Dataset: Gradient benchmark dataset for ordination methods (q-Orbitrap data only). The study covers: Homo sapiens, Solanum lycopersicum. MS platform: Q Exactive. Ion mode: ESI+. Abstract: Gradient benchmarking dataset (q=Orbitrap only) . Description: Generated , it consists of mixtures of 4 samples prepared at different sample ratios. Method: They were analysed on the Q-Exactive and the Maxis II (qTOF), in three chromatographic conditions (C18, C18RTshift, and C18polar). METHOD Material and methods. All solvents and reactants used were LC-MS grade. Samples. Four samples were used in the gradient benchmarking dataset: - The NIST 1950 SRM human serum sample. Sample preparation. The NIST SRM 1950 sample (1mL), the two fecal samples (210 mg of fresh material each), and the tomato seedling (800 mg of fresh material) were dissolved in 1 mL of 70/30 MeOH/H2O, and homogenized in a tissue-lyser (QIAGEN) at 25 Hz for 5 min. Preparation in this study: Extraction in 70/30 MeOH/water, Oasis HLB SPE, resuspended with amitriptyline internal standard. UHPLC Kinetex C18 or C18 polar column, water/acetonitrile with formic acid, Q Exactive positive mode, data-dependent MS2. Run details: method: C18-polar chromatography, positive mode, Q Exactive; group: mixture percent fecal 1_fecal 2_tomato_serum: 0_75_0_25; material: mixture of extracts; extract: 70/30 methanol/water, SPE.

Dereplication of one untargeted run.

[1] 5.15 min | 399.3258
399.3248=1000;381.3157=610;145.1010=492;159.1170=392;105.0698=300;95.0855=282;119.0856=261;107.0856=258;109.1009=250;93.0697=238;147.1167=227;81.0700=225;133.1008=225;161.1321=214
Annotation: Ion formula C27H43O2+; adduct and structure open. Class: Steroids and steroid derivatives. Confidence 1.00.
Annotated peaks: 399.3248 C27H43O2+ (precursor); 381.3157 C27H41O+; 161.1321 C12H17+; 159.1170 C12H15+; 147.1167 C11H15+; 145.1010 C11H13+; 133.1008 C10H13+; 119.0856 C9H11+; 109.1009 C8H13+; 107.0856 C8H11+; 105.0698 C8H9+; 95.0855 C7H11+; 93.0697 C7H9+; 81.0700 C6H9+

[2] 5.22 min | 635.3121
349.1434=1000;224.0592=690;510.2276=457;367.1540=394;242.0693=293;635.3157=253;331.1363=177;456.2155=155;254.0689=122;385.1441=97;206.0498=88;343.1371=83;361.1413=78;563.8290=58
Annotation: Not annotated.

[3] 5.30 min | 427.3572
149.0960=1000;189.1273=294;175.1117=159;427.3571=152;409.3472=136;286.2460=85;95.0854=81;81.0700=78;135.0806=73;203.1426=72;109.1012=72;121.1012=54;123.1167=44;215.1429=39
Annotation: Ion formula C29H47O2+; adduct and structure open. Class: Prenol lipids. Confidence 0.99.
Annotated peaks: 427.3571 C29H47O2+ (precursor); 409.3472 C29H45O+; 203.1426 C14H19O+; 189.1273 C13H17O+; 175.1117 C12H15O+; 149.0960 C10H13O+; 135.0806 C9H11O+; 123.1167 C9H15+; 121.1012 C9H13+; 109.1012 C8H13+; 95.0854 C7H11+; 81.0700 C6H9+

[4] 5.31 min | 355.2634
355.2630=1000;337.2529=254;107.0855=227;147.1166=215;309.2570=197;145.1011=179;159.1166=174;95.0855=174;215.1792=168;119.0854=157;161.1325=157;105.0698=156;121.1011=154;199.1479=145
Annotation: Ion formula C24H35O2+; adduct and structure open. Class: Steroids and steroid derivatives. Confidence 1.00.
Annotated peaks: 355.2630 C24H35O2+ (precursor); 337.2529 C24H33O+; 309.2570 C23H33+; 215.1792 C16H23+; 199.1479 C15H19+; 161.1325 C12H17+; 159.1166 C12H15+; 147.1166 C11H15+; 145.1011 C11H13+; 121.1011 C9H13+; 119.0854 C9H11+; 107.0855 C8H11+; 105.0698 C8H9+; 95.0855 C7H11+

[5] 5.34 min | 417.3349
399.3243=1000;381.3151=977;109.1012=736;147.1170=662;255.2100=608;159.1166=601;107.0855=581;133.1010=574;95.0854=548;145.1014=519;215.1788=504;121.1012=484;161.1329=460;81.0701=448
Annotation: Formula only (level 4): ion C27H45O3+; adduct uncertain.
Annotated peaks: 399.3243 C27H43O2+; 381.3151 C27H41O+; 255.2100 C19H27+; 215.1788 C16H23+; 161.1329 C12H17+; 159.1166 C12H15+; 147.1170 C11H15+; 145.1014 C11H13+; 133.1010 C10H13+; 121.1012 C9H13+; 109.1012 C8H13+; 107.0855 C8H11+; 95.0854 C7H11+; 81.0701 C6H9+

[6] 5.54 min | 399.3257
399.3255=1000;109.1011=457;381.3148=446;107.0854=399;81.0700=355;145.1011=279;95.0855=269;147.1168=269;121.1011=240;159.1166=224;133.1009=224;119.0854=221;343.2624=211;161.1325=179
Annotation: Ion formula C27H43O2+; adduct and structure open. Class: Steroids and steroid derivatives. Confidence 1.00.
Annotated peaks: 399.3255 C27H43O2+ (precursor); 381.3148 C27H41O+; 343.2624 C23H35O2+; 161.1325 C12H17+; 159.1166 C12H15+; 147.1168 C11H15+; 145.1011 C11H13+; 133.1009 C10H13+; 121.1011 C9H13+; 119.0854 C9H11+; 109.1011 C8H13+; 107.0854 C8H11+; 95.0855 C7H11+; 81.0700 C6H9+

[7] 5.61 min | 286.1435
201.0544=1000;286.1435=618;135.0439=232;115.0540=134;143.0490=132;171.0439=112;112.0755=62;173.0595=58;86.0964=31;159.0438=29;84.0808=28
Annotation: Putatively Piperine (C17H19NO3, [M+H]+): O=C(C=CC=Cc1ccc2c(c1)OCO2)N1CCCCC1. (Alkaloids and derivatives).
Annotated peaks: 286.1435 C17H20NO3+ (precursor); 201.0544 C12H9O3+ (piece *C(=O)C=CC=Cc1ccc2c(c1)OCO2); 173.0595 C11H9O2+ (piece *C=CC=Cc1ccc2c(c1)OCO2); 171.0439 C11H7O2+; 159.0438 C10H7O2+; 143.0490 C10H7O+; 135.0439 C8H7O2+; 115.0540 C9H7+; 112.0755 C6H10NO+ (piece *C(=O)N1CCCCC1); 86.0964 C5H12N+ (piece *N1CCCCC1); 84.0808 C5H10N+ tetrahydropyridinium (piperidine type)

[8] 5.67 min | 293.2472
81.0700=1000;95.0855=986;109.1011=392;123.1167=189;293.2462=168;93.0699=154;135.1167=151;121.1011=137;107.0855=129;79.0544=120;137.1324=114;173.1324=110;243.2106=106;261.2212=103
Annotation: C19H33O2+; most likely C19H32O2 as [M+H]+. No structure assigned. Class: Fatty Acyls. Confidence 0.93.
Annotated peaks: 293.2462 C19H33O2+ (precursor); 261.2212 C18H29O+; 243.2106 C18H27+; 137.1324 C10H17+; 135.1167 C10H15+; 123.1167 C9H15+; 121.1011 C9H13+; 109.1011 C8H13+; 107.0855 C8H11+; 95.0855 C7H11+; 93.0699 C7H9+; 81.0700 C6H9+; 79.0544 C6H7+

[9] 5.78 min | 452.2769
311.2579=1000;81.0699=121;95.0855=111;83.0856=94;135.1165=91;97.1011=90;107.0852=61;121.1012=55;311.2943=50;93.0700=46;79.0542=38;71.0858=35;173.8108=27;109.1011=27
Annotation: Lipid: LPE 16:1 (C21H42NO7P, [M+H]+). The chain is known only by its carbons and double bonds.
Annotated peaks: 311.2943 C20H39O2+; 311.2579 C19H35O3+; 135.1165 C10H15+; 121.1012 C9H13+; 107.0852 C8H11+; 97.1011 C7H13+; 95.0855 C7H11+; 93.0700 C7H9+; 83.0856 C6H11+; 81.0699 C6H9+

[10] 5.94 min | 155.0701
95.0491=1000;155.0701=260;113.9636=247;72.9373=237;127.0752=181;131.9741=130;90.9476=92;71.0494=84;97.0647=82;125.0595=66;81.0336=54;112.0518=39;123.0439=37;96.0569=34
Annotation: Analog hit: 3,4-Dimethoxy-5-hydroxybenzaldehyde | COc1cc(C=O)cc(O)c1OC | [M+H]+ | delta -27.9949 | -CO. That gives C8H10O3 ([M+H]+). The link is tentative.
Annotated peaks: 155.0701 C8H11O3+ (precursor); 127.0752 C7H11O2+; 123.0439 C7H7O2+; 95.0491 C6H7O+

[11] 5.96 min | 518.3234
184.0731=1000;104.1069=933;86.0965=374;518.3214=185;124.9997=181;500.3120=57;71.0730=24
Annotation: LPC 18:3, C26H48NO7P, [M+H]+; lysophosphatidylcholine by its class-specific fragments.
Annotated peaks: 518.3214 C26H49NO7P+ (precursor); 500.3120 C26H47NO6P+; 184.0731 C5H15NO4P+; 124.9997 C2H6O4P+; 104.1069 C5H14NO+; 86.0965 C5H12N+

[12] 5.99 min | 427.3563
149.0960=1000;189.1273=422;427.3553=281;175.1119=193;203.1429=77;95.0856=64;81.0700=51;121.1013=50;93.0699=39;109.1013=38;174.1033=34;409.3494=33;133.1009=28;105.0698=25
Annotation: Ion formula C29H47O2+; adduct and structure open. Class: Prenol lipids. Confidence 1.00.
Annotated peaks: 427.3553 C29H47O2+ (precursor); 203.1429 C14H19O+; 189.1273 C13H17O+; 175.1119 C12H15O+; 149.0960 C10H13O+; 121.1013 C9H13+; 95.0856 C7H11+; 81.0700 C6H9+

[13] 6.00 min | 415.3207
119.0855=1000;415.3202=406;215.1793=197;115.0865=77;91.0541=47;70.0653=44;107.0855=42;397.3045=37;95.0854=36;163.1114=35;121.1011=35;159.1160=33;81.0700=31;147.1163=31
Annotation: Ion formula C27H43O3+; adduct and structure open. Confidence 0.99.
Annotated peaks: 415.3202 C27H43O3+ (precursor); 215.1793 C16H23+; 119.0855 C9H11+; 107.0855 C8H11+; 91.0541 C7H7+

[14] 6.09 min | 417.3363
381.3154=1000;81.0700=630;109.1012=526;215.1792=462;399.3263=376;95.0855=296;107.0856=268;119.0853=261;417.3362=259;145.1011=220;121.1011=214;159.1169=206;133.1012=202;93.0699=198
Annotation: Ion formula C27H45O3+; adduct and structure open. Class: Steroids and steroid derivatives. Confidence 1.00.
Annotated peaks: 417.3362 C27H45O3+ (precursor); 399.3263 C27H43O2+; 381.3154 C27H41O+; 215.1792 C16H23+; 159.1169 C12H15+; 145.1011 C11H13+; 133.1012 C10H13+; 121.1011 C9H13+; 119.0853 C9H11+; 109.1012 C8H13+; 107.0856 C8H11+; 95.0855 C7H11+; 93.0699 C7H9+; 81.0700 C6H9+

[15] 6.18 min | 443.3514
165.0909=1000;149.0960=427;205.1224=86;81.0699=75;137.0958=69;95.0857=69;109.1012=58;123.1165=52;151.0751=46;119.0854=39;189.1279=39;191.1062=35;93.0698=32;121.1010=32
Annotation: Ion formula C29H47O3+; adduct and structure open. Class: Prenol lipids. Confidence 0.99.
Annotated peaks: 205.1224 C13H17O2+; 165.0909 C10H13O2+; 151.0751 C9H11O2+; 149.0960 C10H13O+; 137.0958 C9H13O+; 123.1165 C9H15+; 109.1012 C8H13+; 95.0857 C7H11+; 81.0699 C6H9+

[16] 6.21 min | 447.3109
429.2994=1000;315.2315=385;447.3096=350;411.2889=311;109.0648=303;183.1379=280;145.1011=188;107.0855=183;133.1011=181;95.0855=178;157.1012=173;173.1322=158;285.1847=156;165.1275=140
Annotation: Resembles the [M+H]+ spectrum of Hecogenin (CC1CCC2(OC1)OC1CC3C4CCC5CC(O)CCC5(C)C4CC(=O)C3(C)C1C2C, m/z 431.3156); the precursor differs by +O. So [M+H]+ of C27H42O5. The formula is firmer than the structure.
Annotated peaks: 447.3096 C27H43O5+ (precursor); 429.2994 C27H41O4+; 411.2889 C27H39O3+; 315.2315 C21H31O2+; 285.1847 C19H25O2+; 173.1322 C13H17+; 157.1012 C12H13+; 145.1011 C11H13+; 133.1011 C10H13+; 109.0648 C7H9O+; 107.0855 C8H11+; 95.0855 C7H11+

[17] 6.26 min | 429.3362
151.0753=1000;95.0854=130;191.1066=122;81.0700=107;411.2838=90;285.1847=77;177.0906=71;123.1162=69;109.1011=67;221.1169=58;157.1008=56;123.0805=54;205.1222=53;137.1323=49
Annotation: Ion formula C28H45O3+; adduct and structure open. Class: Prenol lipids. Confidence 0.99.
Annotated peaks: 285.1847 C19H25O2+; 221.1169 C13H17O3+; 205.1222 C13H17O2+; 191.1066 C12H15O2+; 177.0906 C11H13O2+; 157.1008 C12H13+; 151.0753 C9H11O2+; 137.1323 C10H17+; 123.1162 C9H15+; 123.0805 C8H11O+; 109.1011 C8H13+; 95.0854 C7H11+; 81.0700 C6H9+

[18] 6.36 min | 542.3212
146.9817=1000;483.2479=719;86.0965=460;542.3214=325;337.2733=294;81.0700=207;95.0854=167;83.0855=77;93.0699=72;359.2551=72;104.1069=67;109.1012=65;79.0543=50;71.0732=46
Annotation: C26H50NNaO7P+; most likely C26H50NO7P as [M+Na]+. No structure assigned. Class: Glycerophospholipids. Confidence 0.98.
Annotated peaks: 542.3214 C26H50NNaO7P+ (precursor); 483.2479 C23H41NaO7P+; 359.2551 C21H36NaO3+; 337.2733 C21H37O3+; 146.9817 C2H5NaO4P+; 109.1012 C8H13+; 104.1069 C5H14NO+; 95.0854 C7H11+; 93.0699 C7H9+; 86.0965 C5H12N+; 83.0855 C6H11+; 81.0700 C6H9+; 79.0543 C6H7+

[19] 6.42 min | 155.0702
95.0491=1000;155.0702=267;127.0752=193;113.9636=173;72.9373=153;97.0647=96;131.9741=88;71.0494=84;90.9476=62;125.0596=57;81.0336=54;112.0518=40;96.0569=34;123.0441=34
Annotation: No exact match. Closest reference: 3,4-Dimethoxy-5-hydroxybenzaldehyde, COc1cc(C=O)cc(O)c1OC ([M+H]+ 183.0652), shifted by -27.9949 (-CO). Likely C8H10O3, observed as [M+H]+. The link is tentative.
Annotated peaks: 155.0702 C8H11O3+ (precursor); 127.0752 C7H11O2+; 123.0441 C7H7O2+; 95.0491 C6H7O+

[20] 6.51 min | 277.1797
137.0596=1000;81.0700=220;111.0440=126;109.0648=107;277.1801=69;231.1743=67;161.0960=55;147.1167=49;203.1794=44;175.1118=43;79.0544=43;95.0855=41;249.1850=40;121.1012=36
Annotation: Ion formula C17H25O3+; adduct and structure open. Confidence 1.00.
Annotated peaks: 277.1801 C17H25O3+ (precursor); 249.1850 C16H25O2+; 231.1743 C16H23O+; 203.1794 C15H23+; 175.1118 C12H15O+; 161.0960 C11H13O+; 147.1167 C11H15+; 137.0596 C8H9O2+; 111.0440 C6H7O2+; 109.0648 C7H9O+; 95.0855 C7H11+; 81.0700 C6H9+; 79.0544 C6H7+

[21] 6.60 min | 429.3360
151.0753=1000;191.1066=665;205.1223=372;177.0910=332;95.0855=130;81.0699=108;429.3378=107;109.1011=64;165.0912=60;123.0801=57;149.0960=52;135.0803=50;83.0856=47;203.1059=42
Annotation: Ion formula C28H45O3+; adduct and structure open. Class: Prenol lipids. Confidence 0.99.
Annotated peaks: 429.3378 C28H45O3+ (precursor); 205.1223 C13H17O2+; 203.1059 C13H15O2+; 191.1066 C12H15O2+; 177.0910 C11H13O2+; 165.0912 C10H13O2+; 151.0753 C9H11O2+; 149.0960 C10H13O+; 135.0803 C9H11O+; 123.0801 C8H11O+; 109.1011 C8H13+; 95.0855 C7H11+; 83.0856 C6H11+; 81.0699 C6H9+

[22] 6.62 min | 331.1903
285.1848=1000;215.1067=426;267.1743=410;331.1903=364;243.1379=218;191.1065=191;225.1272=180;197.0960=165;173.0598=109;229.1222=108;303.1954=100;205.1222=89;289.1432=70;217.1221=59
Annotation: C20H26O4, seen as [M+H]+. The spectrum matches carnosol, CC(C)c1cc2c(c(O)c1O)C13CCCC(C)(C)C1CC2OC3=O (MSI level 2). Compound class: Prenol lipids.
Annotated peaks: 331.1903 C20H27O4+ (precursor); 303.1954 C19H27O3+; 289.1432 C17H21O4+; 285.1848 C19H25O2+; 267.1743 C19H23O+; 243.1379 C16H19O2+; 229.1222 C15H17O2+; 225.1272 C16H17O+; 217.1221 C14H17O2+; 215.1067 C14H15O2+; 205.1222 C13H17O2+; 197.0960 C14H13O+; 191.1065 C12H15O2+; 173.0598 C11H9O2+

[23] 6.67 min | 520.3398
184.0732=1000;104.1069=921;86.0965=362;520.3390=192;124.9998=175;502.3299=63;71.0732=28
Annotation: Lipid: LPC 18:2 (C26H50NO7P, [M+H]+).
Annotated peaks: 520.3390 C26H51NO7P+ (precursor); 502.3299 C26H49NO6P+; 184.0732 C5H15NO4P+; 124.9998 C2H6O4P+; 104.1069 C5H14NO+; 86.0965 C5H12N+

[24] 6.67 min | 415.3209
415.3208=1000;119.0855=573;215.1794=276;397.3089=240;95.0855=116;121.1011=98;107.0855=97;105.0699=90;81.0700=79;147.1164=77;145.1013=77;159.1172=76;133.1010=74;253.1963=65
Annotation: Ion formula C27H43O3+; adduct and structure open. May be an in-source fragment. Confidence 1.00.
Annotated peaks: 415.3208 C27H43O3+ (precursor); 397.3089 C27H41O2+; 215.1794 C16H23+; 159.1172 C12H15+; 147.1164 C11H15+; 145.1013 C11H13+; 133.1010 C10H13+; 121.1011 C9H13+; 119.0855 C9H11+; 107.0855 C8H11+; 105.0699 C8H9+; 95.0855 C7H11+; 81.0700 C6H9+

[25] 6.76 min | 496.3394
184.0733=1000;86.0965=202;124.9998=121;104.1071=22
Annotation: [M+H]+ of LPC 16:0, C24H50NO7P (rule-based lipid annotation).
Annotated peaks: 184.0733 C5H15NO4P+; 124.9998 C2H6O4P+; 86.0965 C5H12N+

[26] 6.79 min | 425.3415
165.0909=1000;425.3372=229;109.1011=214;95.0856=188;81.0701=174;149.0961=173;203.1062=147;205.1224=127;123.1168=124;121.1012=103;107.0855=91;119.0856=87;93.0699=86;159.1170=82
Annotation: C29H45O2+; most likely C29H44O2 as [M+H]+. No structure assigned. Class: Prenol lipids. Confidence 0.91.
Annotated peaks: 425.3372 C29H45O2+ (precursor); 205.1224 C13H17O2+; 203.1062 C13H15O2+; 165.0909 C10H13O2+; 159.1170 C12H15+; 149.0961 C10H13O+; 123.1168 C9H15+; 121.1012 C9H13+; 119.0856 C9H11+; 109.1011 C8H13+; 107.0855 C8H11+; 95.0856 C7H11+; 93.0699 C7H9+; 81.0701 C6H9+
Possible structures for C29H44O2 [M+H]+ (probability): alpha-Tocotrienol, CC(C)=CCCC(C)=CCCC(C)=CCCC1(C)CCc2c(C)c(O)c(C)c(C)c2O1, p=54%; C=CC(=C(C)CCC=C(C)CCCC(C)C)C1(C)CCc2c(C)c(O)c(C)c(C)c2O1, p=3%; not listed, p=43%

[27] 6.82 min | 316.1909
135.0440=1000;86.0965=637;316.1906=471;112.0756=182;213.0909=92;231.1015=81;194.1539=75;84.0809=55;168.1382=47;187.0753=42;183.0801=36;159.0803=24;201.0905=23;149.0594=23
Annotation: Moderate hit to piperettine, O=C(CCCCC=Cc1ccc2c(c1)OCO2)N1CCCCC1; C19H25NO3 as [M+H]+. The formula is firmer than the structure. Compound class: Organoheterocyclic compounds > Benzodioxoles.
Annotated peaks: 316.1906 C19H26NO3+ (precursor); 231.1015 C14H15O3+; 213.0909 C14H13O2+; 194.1539 C12H20NO+; 187.0753 C12H11O2+; 135.0440 C8H7O2+; 112.0756 C6H10NO+; 86.0965 C5H12N+; 84.0809 C5H10N+

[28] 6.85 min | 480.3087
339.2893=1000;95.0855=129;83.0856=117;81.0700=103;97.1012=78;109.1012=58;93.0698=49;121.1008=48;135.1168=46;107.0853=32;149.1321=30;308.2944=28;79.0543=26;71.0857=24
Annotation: lysophosphatidylethanolamine; LPE 18:1; C23H46NO7P; [M+H]+.
Annotated peaks: 339.2893 C21H39O3+; 135.1168 C10H15+; 121.1008 C9H13+; 109.1012 C8H13+; 97.1012 C7H13+; 95.0855 C7H11+; 93.0698 C7H9+; 83.0856 C6H11+; 81.0700 C6H9+

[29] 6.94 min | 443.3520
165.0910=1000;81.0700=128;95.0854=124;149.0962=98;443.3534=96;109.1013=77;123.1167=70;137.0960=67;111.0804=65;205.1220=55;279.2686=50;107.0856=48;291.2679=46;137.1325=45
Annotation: Ion formula C29H47O3+; adduct and structure open. Class: Prenol lipids. Confidence 1.00.
Annotated peaks: 443.3534 C29H47O3+ (precursor); 291.2679 C20H35O+; 279.2686 C19H35O+; 205.1220 C13H17O2+; 165.0910 C10H13O2+; 149.0962 C10H13O+; 137.1325 C10H17+; 137.0960 C9H13O+; 123.1167 C9H15+; 111.0804 C7H11O+; 109.1013 C8H13+; 107.0856 C8H11+; 95.0854 C7H11+; 81.0700 C6H9+

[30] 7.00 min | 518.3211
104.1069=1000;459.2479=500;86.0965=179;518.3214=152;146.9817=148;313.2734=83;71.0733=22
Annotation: Lipid LPC 16:0 (C24H50NO7P, [M+Na]+), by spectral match. The spectrum gives chain length, not branching or attachment site. Class: lysophosphatidylcholine.
Annotated peaks: 518.3214 C24H50NNaO7P+ (precursor); 459.2479 C21H41NaO7P+; 313.2734 C19H37O3+; 146.9817 C2H5NaO4P+; 104.1069 C5H14NO+; 86.0965 C5H12N+

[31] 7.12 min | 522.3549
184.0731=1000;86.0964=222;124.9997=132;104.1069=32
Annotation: Level 3: LPC 18:1 | C26H52NO7P | [M+H]+.
Annotated peaks: 184.0731 C5H15NO4P+; 124.9997 C2H6O4P+; 86.0964 C5H12N+

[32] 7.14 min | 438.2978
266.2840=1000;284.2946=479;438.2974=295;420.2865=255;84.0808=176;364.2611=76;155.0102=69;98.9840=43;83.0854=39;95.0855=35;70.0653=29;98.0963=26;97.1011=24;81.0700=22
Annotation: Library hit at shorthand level: LPE O-16:1 | C21H44NO6P | [M+H]+. Belongs to ether lysophosphatidylethanolamine.
Annotated peaks: 438.2974 C21H45NO6P+ (precursor); 420.2865 C21H43NO5P+; 364.2611 C18H39NO4P+; 284.2946 C18H38NO+; 266.2840 C18H36N+; 155.0102 C3H8O5P+; 98.9840 H4O4P+; 98.0963 C6H12N+; 97.1011 C7H13+; 95.0855 C7H11+; 84.0808 C5H10N+; 83.0854 C6H11+; 81.0700 C6H9+

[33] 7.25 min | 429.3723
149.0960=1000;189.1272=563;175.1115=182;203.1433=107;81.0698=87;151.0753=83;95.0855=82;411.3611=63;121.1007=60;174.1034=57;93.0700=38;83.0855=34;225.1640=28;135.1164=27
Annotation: Ion formula C29H49O2+; adduct and structure open. Class: Prenol lipids. Confidence 1.00.
Annotated peaks: 411.3611 C29H47O+; 203.1433 C14H19O+; 189.1272 C13H17O+; 175.1115 C12H15O+; 151.0753 C9H11O2+; 149.0960 C10H13O+; 121.1007 C9H13+; 95.0855 C7H11+; 81.0698 C6H9+
